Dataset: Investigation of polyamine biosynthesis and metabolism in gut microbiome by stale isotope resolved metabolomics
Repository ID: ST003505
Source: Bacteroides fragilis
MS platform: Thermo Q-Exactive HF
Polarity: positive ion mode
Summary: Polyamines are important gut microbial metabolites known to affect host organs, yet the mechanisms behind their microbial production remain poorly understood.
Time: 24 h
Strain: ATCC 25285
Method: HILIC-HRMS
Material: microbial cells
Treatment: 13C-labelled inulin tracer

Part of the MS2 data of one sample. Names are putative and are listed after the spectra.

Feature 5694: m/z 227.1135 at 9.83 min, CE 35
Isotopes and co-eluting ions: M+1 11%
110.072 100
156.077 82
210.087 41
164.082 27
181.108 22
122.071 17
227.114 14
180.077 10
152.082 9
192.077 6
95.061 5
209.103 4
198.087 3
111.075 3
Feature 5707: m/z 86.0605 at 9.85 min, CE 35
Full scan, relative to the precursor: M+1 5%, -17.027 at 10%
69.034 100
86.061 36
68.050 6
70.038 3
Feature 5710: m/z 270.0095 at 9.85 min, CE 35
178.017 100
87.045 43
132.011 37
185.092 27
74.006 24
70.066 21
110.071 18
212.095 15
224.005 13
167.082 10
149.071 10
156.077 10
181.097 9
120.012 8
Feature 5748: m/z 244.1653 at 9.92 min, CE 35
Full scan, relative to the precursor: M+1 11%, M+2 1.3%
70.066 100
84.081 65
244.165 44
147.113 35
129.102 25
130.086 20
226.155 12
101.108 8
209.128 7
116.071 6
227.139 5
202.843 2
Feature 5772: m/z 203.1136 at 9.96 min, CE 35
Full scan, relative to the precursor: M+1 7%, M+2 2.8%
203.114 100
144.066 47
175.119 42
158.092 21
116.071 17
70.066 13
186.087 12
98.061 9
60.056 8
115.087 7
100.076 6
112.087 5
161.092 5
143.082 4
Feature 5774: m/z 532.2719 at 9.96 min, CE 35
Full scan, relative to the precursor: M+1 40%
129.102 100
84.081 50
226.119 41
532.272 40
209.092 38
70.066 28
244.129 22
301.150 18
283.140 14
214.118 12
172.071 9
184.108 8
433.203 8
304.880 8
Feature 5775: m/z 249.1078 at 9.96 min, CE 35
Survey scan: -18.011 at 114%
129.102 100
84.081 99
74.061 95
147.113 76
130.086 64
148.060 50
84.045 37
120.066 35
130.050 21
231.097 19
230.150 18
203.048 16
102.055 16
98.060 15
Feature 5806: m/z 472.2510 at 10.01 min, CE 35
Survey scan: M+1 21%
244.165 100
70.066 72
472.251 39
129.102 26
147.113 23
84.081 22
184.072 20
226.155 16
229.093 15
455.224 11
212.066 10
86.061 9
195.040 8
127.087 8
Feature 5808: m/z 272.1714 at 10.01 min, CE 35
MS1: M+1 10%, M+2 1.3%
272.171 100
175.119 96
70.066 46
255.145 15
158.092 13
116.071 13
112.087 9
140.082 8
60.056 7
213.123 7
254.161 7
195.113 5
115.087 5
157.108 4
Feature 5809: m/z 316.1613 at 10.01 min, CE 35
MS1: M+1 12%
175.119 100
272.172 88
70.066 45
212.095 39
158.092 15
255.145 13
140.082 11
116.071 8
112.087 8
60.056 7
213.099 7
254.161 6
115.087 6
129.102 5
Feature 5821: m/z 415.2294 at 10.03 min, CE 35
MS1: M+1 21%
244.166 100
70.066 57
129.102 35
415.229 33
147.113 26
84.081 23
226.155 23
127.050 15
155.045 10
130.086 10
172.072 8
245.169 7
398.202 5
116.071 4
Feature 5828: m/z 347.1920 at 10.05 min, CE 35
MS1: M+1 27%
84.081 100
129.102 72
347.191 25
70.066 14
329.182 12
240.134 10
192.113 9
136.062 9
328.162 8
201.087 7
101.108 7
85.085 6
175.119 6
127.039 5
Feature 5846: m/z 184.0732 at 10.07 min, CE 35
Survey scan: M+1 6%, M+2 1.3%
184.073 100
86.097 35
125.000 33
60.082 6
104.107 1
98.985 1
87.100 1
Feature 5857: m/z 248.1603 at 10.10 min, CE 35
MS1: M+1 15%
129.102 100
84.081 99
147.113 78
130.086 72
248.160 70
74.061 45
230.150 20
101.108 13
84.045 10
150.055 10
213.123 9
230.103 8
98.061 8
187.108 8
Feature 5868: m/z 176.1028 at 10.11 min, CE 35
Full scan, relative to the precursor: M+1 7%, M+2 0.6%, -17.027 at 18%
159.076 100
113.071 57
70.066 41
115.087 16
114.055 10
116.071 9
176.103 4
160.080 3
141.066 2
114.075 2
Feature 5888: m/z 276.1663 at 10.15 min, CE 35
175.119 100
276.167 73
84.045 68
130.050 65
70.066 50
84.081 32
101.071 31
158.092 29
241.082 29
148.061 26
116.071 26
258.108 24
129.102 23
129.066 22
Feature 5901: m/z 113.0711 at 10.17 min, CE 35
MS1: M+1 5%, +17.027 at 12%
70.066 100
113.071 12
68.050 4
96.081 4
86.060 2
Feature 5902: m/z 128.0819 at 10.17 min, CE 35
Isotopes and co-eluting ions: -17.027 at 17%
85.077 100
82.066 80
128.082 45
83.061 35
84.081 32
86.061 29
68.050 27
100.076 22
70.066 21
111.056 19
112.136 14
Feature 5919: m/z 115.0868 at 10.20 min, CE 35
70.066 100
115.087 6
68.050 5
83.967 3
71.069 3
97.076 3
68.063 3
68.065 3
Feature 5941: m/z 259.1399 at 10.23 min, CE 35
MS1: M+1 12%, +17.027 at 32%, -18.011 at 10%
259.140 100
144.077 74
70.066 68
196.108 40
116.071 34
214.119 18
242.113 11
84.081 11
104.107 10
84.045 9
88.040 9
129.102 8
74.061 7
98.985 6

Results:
5694 (227.1135): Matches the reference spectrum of Carnosine. Formula C9H14N4O3, ion [M+H]+, structure NCCC(=O)NC(Cc1cnc[nH]1)C(=O)O.
Assigned peaks: 227.114: C9H15N4O3+ (precursor) | 210.087: C9H12N3O3+ (NH3 lost) | 209.103: C9H13N4O2+ (H2O lost) | 198.087: C8H12N3O3+ (CH3N lost) | 192.077: C9H10N3O2+ (H2O + NH3 lost) | 181.108: C8H13N4O+ (CH2O2 lost) | 180.077: C8H10N3O2+ (CH5NO lost) | 164.082: C8H10N3O+ (CH5NO2 lost) | 156.077: C6H10N3O2+ (C3H5NO lost) | 152.082: C7H10N3O+ (C2H5NO2 lost) | 122.071: C6H8N3+ | 110.072: C5H8N3+ histidine immonium | 95.061: C5H7N2+
5707 (86.0605): Ion formula C4H8NO+; adduct and structure open. Estimated probability 0.92.
Assigned peaks: 86.061: C4H8NO+ (precursor) | 69.034: C4H5O+ (NH3 lost) | 68.050: C4H6N+ (H2O lost)
5710 (270.0095): Ion C10H9ClN3O2S+; neutral C10H8ClN3O2S, RDBE 8; structure open.
Assigned peaks: 224.005: C9H7ClN3S+ (CH2O2 lost) | 178.017: C8H5ClN3+ (C2H4O2S lost) | 149.071: C8H9N2O+ | 132.011: C4H6NO2S+ | 120.012: C3H6NO2S+ | 87.045: C4H7O2+ | 74.006: C2H4NS+
5748 (244.1653): Ion formula C11H22N3O3+; adduct and structure open. Estimated probability 1.00.
Assigned peaks: 244.165: C11H22N3O3+ (precursor) | 227.139: C11H19N2O3+ (NH3 lost) | 226.155: C11H20N3O2+ (H2O lost) | 209.128: C11H17N2O2+ (H2O + NH3 lost) | 147.113: C6H15N2O2+ (C5H7NO lost) | 130.086: C6H12NO2+ | 129.102: C6H13N2O+ | 116.071: C5H10NO2+ | 101.108: C5H13N2+ | 84.081: C5H10N+ | 70.066: C4H8N+
5772 (203.1136): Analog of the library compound (CCC(=O)NC(CCCN=C(N)N)C(=O)O); mass difference -28.0313, -C2H4. So [M+H]+ of C7H14N4O3.
Assigned peaks: 203.114: C7H15N4O3+ (precursor) | 186.087: C7H12N3O3+ (NH3 lost) | 175.119: C6H15N4O2+ (CO lost) | 161.092: C6H13N2O3+ (CH2N2 lost) | 158.092: C6H12N3O2+ (CH3NO lost) | 144.066: C6H10NO3+ (CH5N3 lost) | 143.082: C6H11N2O2+ (CH4N2O lost) | 116.071: C5H10NO2+ (C2H5N3O lost) | 115.087: C5H11N2O+ (C2H4N2O2 lost) | 112.087: C5H10N3+ (C2H5NO3 lost) | 100.076: C5H10NO+ | 98.061: C5H8NO+ | 70.066: C4H8N+
5774 (532.2719): Likely formula C21H37N7O9 ([M+H]+, ion C21H38N7O9+).
Candidates for C21H37N7O9 [M+H]+, with the chance of each: CC(C)C(NC(=O)C(CC(N)=O)NC(=O)CNC(=O)C(CCCCN)NC(=O)C(N)CC(=O)O)C(=O)O (in silico) (0.14) | not listed (0.86)
Assigned peaks: 532.272: C21H38N7O9+ (precursor) | 244.129: C10H18N3O4+ | 226.119: C10H16N3O3+ | 214.118: C9H16N3O3+ | 209.092: C10H13N2O3+ | 184.108: C8H14N3O2+ | 172.071: C6H10N3O3+ | 129.102: C6H13N2O+ | 84.081: C5H10N+ | 70.066: C4H8N+
5775 (249.1078): Likely formula C9H16N2O6 ([M+H]+, ion C9H17N2O6+).
Candidates for C9H16N2O6 [M+H]+, with the chance of each: Thr-Glu, CC(O)C(N)C(=O)NC(CCC(=O)O)C(=O)O (0.12) | gamma-glutamylthreonine, CC(O)C(NC(=O)CCC(N)C(=O)O)C(=O)O (0.03) | not listed (0.85)
Assigned peaks: 148.060: C5H10NO4+ | 147.113: C6H15N2O2+ | 130.086: C6H12NO2+ | 130.050: C5H8NO3+ | 129.102: C6H13N2O+ | 120.066: C4H10NO3+ | 102.055: C4H8NO2+ | 98.060: C5H8NO+ | 84.081: C5H10N+ | 84.045: C4H6NO+ | 74.061: C3H8NO+
5806 (472.2510): Likely formula C19H33N7O7 ([M+H]+, ion C19H34N7O7+). Estimated probability 0.99.
Candidates for C19H33N7O7 [M+H]+, with the chance of each: NCCCCC(NC(=O)C1CCCN1C(=O)C(CC(N)=O)NC(=O)C(N)CC(N)=O)C(=O)O (in silico) (0.19) | not listed (0.81)
Assigned peaks: 472.251: C19H34N7O7+ (precursor) | 244.165: C11H22N3O3+ | 212.066: C8H10N3O4+ | 195.040: C8H7N2O4+ | 184.072: C7H10N3O3+ | 147.113: C6H15N2O2+ | 129.102: C6H13N2O+ | 127.087: C6H11N2O+ | 86.061: C4H8NO+ | 84.081: C5H10N+ | 70.066: C4H8N+
5808 (272.1714): Tentative: Prolylarginine (C11H21N5O3, [M+H]+), N=C(N)NCCCC(NC(=O)C1CCCN1)C(=O)O, or a close isomer. Possibly an in-source product of 5809.
Assigned peaks: 272.171: C11H22N5O3+ (precursor) | 255.145: C11H19N4O3+ (NH3 lost) | 254.161: C11H20N5O2+ (H2O lost) | 213.123: C10H17N2O3+ (CH5N3 lost) | 195.113: C10H15N2O2+ (CH7N3O lost) | 175.119: C6H15N4O2+ (C5H7NO lost) | 158.092: C6H12N3O2+ | 157.108: C6H13N4O+ | 140.082: C6H10N3O+ | 116.071: C5H10NO2+ | 115.087: C5H11N2O+ | 112.087: C5H10N3+ | 70.066: C4H8N+
5809 (316.1613): Likely formula C12H21N5O5 ([M+H]+, ion C12H22N5O5+). Estimated probability 0.98.
Candidates for C12H21N5O5 [M+H]+, with the chance of each: NC(N)=NCCCC(NC(=O)C1CCCN1C(=O)O)C(=O)O (in silico) (0.15) | not listed (0.85)
Assigned peaks: 272.172: C11H22N5O3+ (CO2 lost) | 255.145: C11H19N4O3+ (CH3NO2 lost) | 254.161: C11H20N5O2+ (CH2O3 lost) | 175.119: C6H15N4O2+ | 158.092: C6H12N3O2+ | 140.082: C6H10N3O+ | 129.102: C6H13N2O+ | 116.071: C5H10NO2+ | 115.087: C5H11N2O+ | 112.087: C5H10N3+ | 70.066: C4H8N+
5821 (415.2294): Likely formula C17H30N6O6 ([M+H]+, ion C17H31N6O6+). Estimated probability 0.99.
Candidates for C17H30N6O6 [M+H]+, with the chance of each: NCCCCC(NC(=O)C1CCCN1C(=O)C(CC(N)=O)NC(=O)CN)C(=O)O (in silico) (0.11) | not listed (0.89)
Assigned peaks: 415.229: C17H31N6O6+ (precursor) | 244.166: C11H22N3O3+ | 226.155: C11H20N3O2+ | 172.072: C6H10N3O3+ | 155.045: C6H7N2O3+ | 147.113: C6H15N2O2+ | 130.086: C6H12NO2+ | 129.102: C6H13N2O+ | 127.050: C5H7N2O2+ | 116.071: C5H10NO2+ | 84.081: C5H10N+ | 70.066: C4H8N+
5828 (347.1920): Likely formula C14H26N4O6 ([M+H]+, ion C14H27N4O6+).
Candidates for C14H26N4O6 [M+H]+, with the chance of each: Lys-Glu-Ala, CC(NC(=O)C(CCC(=O)O)NC(=O)C(N)CCCCN)C(=O)O (0.27) | Glu-Lys-Ala, CC(NC(=O)C(CCCCN)NC(=O)C(N)CCC(=O)O)C(=O)O (0.06) | not listed (0.67)
Assigned peaks: 347.191: C14H27N4O6+ (precursor) | 329.182: C14H25N4O5+ (H2O lost) | 240.134: C11H18N3O3+ | 201.087: C8H13N2O4+ | 175.119: C6H15N4O2+ | 136.062: C4H10NO4+ | 129.102: C6H13N2O+ | 127.039: C6H7O3+ | 101.108: C5H13N2+ | 84.081: C5H10N+ | 70.066: C4H8N+
5846 (184.0732): Ion formula C5H15NO4P+; adduct and structure open.
Assigned peaks: 184.073: C5H15NO4P+ (precursor) | 125.000: C2H6O4P+ (C3H9N lost) | 104.107: C5H14NO+ (HPO3 lost) | 86.097: C5H12N+ (H3PO4 lost) | 60.082: C3H10N+
5857 (248.1603): Likely formula C10H21N3O4 ([M+H]+, ion C10H22N3O4+). Likely class: Carboxylic acids and derivatives. Estimated probability 0.99.
Candidates for C10H21N3O4 [M+H]+, with the chance of each: Thr-Lys, CC(O)C(N)C(=O)NC(CCCCN)C(=O)O (0.11) | Lysyl threonine, CC(O)C(NC(=O)C(N)CCCCN)C(=O)O (0.04) | not listed (0.85)
Assigned peaks: 248.160: C10H22N3O4+ (precursor) | 230.150: C10H20N3O3+ (H2O lost) | 213.123: C10H17N2O3+ (H2O + NH3 lost) | 187.108: C8H15N2O3+ (C2H7NO lost) | 147.113: C6H15N2O2+ | 130.086: C6H12NO2+ | 129.102: C6H13N2O+ | 101.108: C5H13N2+ | 98.061: C5H8NO+ | 84.081: C5H10N+ | 84.045: C4H6NO+ | 74.061: C3H8NO+
5868 (176.1028): [M+H]+ of Citrulline (C6H13N3O3); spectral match. NC(=O)NCCCC(N)C(=O)O.
Assigned peaks: 176.103: C6H14N3O3+ (precursor) | 159.076: C6H11N2O3+ (NH3 lost) | 141.066: C6H9N2O2+ (H2O + NH3 lost) | 116.071: C5H10NO2+ (CH4N2O lost) | 115.087: C5H11N2O+ (CH3NO2 lost) | 114.055: C5H8NO2+ (CH6N2O lost) | 113.071: C5H9N2O+ (CH5NO2 lost) | 70.066: C4H8N+
5888 (276.1663): Likely formula C10H21N5O4 ([M+H]+, ion C10H22N5O4+). Estimated probability 0.99.
Candidates for C10H21N5O4 [M+H]+, with the chance of each: Arginylthreonine, CC(O)C(NC(=O)C(N)CCCNC(=N)N)C(=O)O (0.23) | CC(O)C(N)C(=O)NC(CCCN=C(N)N)C(=O)O (0.18) | not listed (0.59)
Assigned peaks: 276.167: C10H22N5O4+ (precursor) | 175.119: C6H15N4O2+ | 158.092: C6H12N3O2+ | 148.061: C5H10NO4+ | 130.050: C5H8NO3+ | 129.102: C6H13N2O+ | 129.066: C5H9N2O2+ | 116.071: C5H10NO2+ | 101.071: C4H9N2O+ | 84.081: C5H10N+ | 84.045: C4H6NO+ | 70.066: C4H8N+
5901 (113.0711): Ion formula C5H9N2O+; adduct and structure open. Possibly formed in the source. Co-elutes with 5868, which gives this ion as a fragment: possibly formed in the source.
Assigned peaks: 113.071: C5H9N2O+ (precursor) | 70.066: C4H8N+ (HNCO lost)
5902 (128.0819): Ion formula C5H10N3O+; adduct and structure open. Estimated probability 0.99.
Assigned peaks: 128.082: C5H10N3O+ (precursor) | 111.056: C5H7N2O+ (NH3 lost) | 86.061: C4H8NO+ (CH2N2 lost) | 85.077: C4H9N2+ (HNCO lost) | 83.061: C4H7N2+ (CH3NO lost) | 70.066: C4H8N+ (CH2N2O lost) | 68.050: C4H6N+ (CH4N2O lost)
5919 (115.0868): Ion formula C5H11N2O+; adduct and structure open. Possibly formed in the source.
Assigned peaks: 115.087: C5H11N2O+ (precursor) | 70.066: C4H8N+ (CH3NO lost) | 68.050: C4H6N+ (CH5NO lost)
5941 (259.1399): Likely formula C10H18N4O4 ([M+H]+, ion C10H19N4O4+). Estimated probability 0.98.
Assigned peaks: 259.140: C10H19N4O4+ (precursor) | 214.119: C9H16N3O3+ (CH3NO lost) | 196.108: C9H14N3O2+ (CH5NO2 lost) | 144.077: C5H10N3O2+ | 129.102: C6H13N2O+ | 116.071: C5H10NO2+ | 104.107: C5H14NO+ | 88.040: C3H6NO2+ | 84.081: C5H10N+ | 84.045: C4H6NO+ | 74.061: C3H8NO+ | 70.066: C4H8N+
